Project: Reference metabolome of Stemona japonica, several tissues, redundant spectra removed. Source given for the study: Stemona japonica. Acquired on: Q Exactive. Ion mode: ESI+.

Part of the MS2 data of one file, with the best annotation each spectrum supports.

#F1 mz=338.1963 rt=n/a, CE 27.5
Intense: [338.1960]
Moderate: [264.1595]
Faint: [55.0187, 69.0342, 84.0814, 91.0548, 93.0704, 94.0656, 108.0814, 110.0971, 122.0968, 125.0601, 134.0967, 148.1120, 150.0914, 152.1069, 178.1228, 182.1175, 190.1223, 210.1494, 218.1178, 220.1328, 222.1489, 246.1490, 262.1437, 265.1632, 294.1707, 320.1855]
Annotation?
Likely formula C18H27NO5 ([M+H]+, ion C18H28NO5+). (p = 0.96).
Structure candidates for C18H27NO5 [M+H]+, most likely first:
  0.12 Tuberospironine, CC1CC(C2CCC3N2CCCCC32OC(=O)C(C)C2O)OC1=O
  0.05 CC1CC(C2CCC3N2CCCC(O)C32CC(C)C(=O)O2)OC1=O (in silico)
  0.04 CC1CC(C2CCC3N2CC(O)CCC32CC(C)C(=O)O2)OC1=O
  0.79 other

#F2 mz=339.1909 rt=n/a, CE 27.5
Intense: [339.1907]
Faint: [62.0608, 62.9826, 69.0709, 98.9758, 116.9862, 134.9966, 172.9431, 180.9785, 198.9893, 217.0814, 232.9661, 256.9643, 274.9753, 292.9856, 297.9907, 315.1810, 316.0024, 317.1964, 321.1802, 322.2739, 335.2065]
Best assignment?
No confident match or formula.

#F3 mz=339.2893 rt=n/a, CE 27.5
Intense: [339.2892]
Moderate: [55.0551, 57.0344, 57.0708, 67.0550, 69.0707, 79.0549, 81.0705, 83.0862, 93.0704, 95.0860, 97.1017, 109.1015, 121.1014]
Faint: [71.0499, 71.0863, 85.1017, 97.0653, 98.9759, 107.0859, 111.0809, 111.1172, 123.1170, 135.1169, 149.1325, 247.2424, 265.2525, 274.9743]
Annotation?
Likely formula C21H40O4 ([M+H-H2O]+, ion C21H39O3+). Likely class: Glycerolipids. (p = 0.98)

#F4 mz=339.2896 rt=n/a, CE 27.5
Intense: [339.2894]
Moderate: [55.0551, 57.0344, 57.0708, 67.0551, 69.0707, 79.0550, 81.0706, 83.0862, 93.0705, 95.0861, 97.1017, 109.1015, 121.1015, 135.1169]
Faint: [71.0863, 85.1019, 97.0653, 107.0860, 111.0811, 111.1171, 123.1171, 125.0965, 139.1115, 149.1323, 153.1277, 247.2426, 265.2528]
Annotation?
Likely formula C21H40O4 ([M+H-H2O]+, ion C21H39O3+). Likely class: Glycerolipids. (p = 0.98)

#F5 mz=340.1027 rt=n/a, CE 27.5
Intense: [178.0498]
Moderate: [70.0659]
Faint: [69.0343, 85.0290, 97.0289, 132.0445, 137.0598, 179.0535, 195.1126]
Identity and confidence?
Likely formula C15H17NO8 ([M+H]+, ion C15H18NO8+). (p = 0.94).
Structure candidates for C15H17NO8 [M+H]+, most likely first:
  0.06 O=c1[nH]c2ccccc2c(O)c1OC1OC(CO)C(O)C(O)C1O (in silico)
  0.05 O=c1[nH]c2ccccc2c(OC2OC(CO)C(O)C(O)C2O)c1O
  0.89 other
